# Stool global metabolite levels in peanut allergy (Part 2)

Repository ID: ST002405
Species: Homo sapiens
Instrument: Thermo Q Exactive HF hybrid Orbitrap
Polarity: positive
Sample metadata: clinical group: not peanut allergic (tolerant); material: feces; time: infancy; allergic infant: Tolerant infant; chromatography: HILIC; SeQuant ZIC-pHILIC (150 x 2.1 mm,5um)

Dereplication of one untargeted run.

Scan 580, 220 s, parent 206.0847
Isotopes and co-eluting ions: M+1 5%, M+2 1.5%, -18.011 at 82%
{"mz": [56.0504,57.0346,61.0115,82.0661,86.0259,99.0781,102.0556,104.0534,112.0761,132.0859,133.0319,150.0585,158.0814,160.0794,206.0846], "intensity": [30,8,31,7,2,2,3,87,29,3,28,100,76,38,9], "ion": ["C3H6N+","C3H5O+","C2H5S+","C5H8N+","","","C4H8NO2+","C4H10NS+","C6H10NO+","","C5H9O2S+ (*C(CCSC)C(=O)O)","C5H12NO2S+ (*NC(CCSC)C(=O)O)","C7H12NO3+","C7H14NOS+","C8H16NO3S+ (precursor)"]}
Annotation: Level 2: C8H15NO3S | [M+H]+ | CCC(=O)NC(CCSC)C(=O)O

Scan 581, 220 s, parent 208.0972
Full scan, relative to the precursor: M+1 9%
{"mz": [93.0705,103.0548,120.0812,121.0651,162.0914,166.0866,208.0972], "intensity": [4,12,100,9,22,42,3], "ion": ["C7H9+ (*Cc1ccccc1)","C8H7+","C8H10N+ phenylalanine immonium","","C10H12NO+","C9H12NO2+","C11H14NO3+ (precursor)"]}
Annotation: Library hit: N-acetylphenylalanine; C11H13NO3; [M+H]+; CC(=O)NC(Cc1ccccc1)C(=O)O.

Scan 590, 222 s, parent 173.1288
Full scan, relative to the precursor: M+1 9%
{"mz": [60.0452,72.0453,72.0816,113.1078,114.0918,131.1182,155.1175,173.1287], "intensity": [2,6,36,7,100,77,2,34], "ion": ["","C3H6NO+","C4H10N+","C6H13N2+","C6H12NO+ (*CCCCNC(C)=O)","C6H15N2O+","C8H15N2O+","C8H17N2O2+ (precursor)"]}
Annotation: Neutral formula C8H16N2O2 ([M+H]+); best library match N-(4-acetamidobutyl)acetamide, SMILES CC(=O)NCCCCNC(C)=O.

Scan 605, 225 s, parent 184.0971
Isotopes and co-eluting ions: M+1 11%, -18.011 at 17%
{"mz": [65.0396,68.0502,79.0551,81.0581,93.0704,96.0815,110.0605,122.0969,124.0760,125.0796,138.0557,138.0916,143.1183,148.0396,166.0501,166.0862,167.0900,184.0971], "intensity": [6,2,5,5,2,8,15,2,69,9,2,15,13,23,64,28,6,100], "ion": ["C5H5+","","C6H7+","","","C6H10N+","C6H8NO+","","C7H10NO+","","","C8H12NO+","","","","C9H12NO2+","","C9H14NO3+ (precursor)"]}
Annotation: Ion formula C9H14NO3+; adduct and structure open.

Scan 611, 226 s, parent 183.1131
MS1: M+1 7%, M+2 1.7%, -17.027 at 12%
{"mz": [79.0549,81.0583,96.0814,110.0605,124.0760,125.0711,138.0917,165.0750,166.0865,183.1132], "intensity": [6,8,13,7,100,4,10,6,57,70], "ion": ["C6H7+","","C6H10N+","C6H8NO+","C7H10NO+","","C8H12NO+","","C9H12NO2+","C9H15N2O2+ (precursor)"]}
Annotation: Ion formula C9H15N2O2+; adduct and structure open.

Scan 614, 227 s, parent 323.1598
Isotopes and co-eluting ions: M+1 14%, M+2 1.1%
{"mz": [79.0551,80.0504,81.0580,91.0549,93.0704,95.0499,96.0814,124.0760,136.0759,164.0708,182.0814,306.1350,323.1603], "intensity": [4,2,6,3,2,2,5,37,33,42,100,3,7], "ion": ["","","","","","","C6H10N+","C7H10NO+","C8H10NO+","C9H10NO2+","C9H12NO3+","","C16H23N2O5+ (precursor)"]}
Annotation: Best ion formula, uncertain: C16H23N2O5+.

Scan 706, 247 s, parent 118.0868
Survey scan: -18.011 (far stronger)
{"mz": [58.0660,72.0816,76.0765,100.0762,118.0866], "intensity": [100,19,41,34,7], "ion": ["C3H8N+","C4H10N+","C3H10NO+","C5H10NO+","C5H12NO2+ (precursor)"]}
Annotation: Ion formula C5H12NO2+; adduct and structure open. Class: Carboxylic acids and derivatives.

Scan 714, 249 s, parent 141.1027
{"mz": [58.9302,59.0437,75.0824,86.0356,94.0624,99.0924,107.8650,107.8728,109.0827,123.0919,141.1026], "intensity": [8,7,8,8,8,15,10,9,8,100,46], "ion": ["","","","","","C5H11N2+","","","","C7H11N2+","C7H13N2O+ (precursor)"]}
Annotation: Ion formula C7H13N2O+; adduct and structure open.
Chance of each structure for C7H12N2O [M+H]+: (5-propyl-1H-imidazol-2-yl)methanol, CCCc1cnc(CO)[nH]1 11%; 5-(aminomethylidene)-3-methyl-3,4-dihydro-2H-pyridin-4-ol, CC1CN=CC(=CN)C1O 9%; (4-ethyl-5-methyl-1H-imidazol-2-yl)methanol, CCc1nc(CO)[nH]c1C 7%; 1-(2-ethyl-1H-imidazol-5-yl)ethanol, CCc1ncc(C(C)O)[nH]1 3%; something else 70%
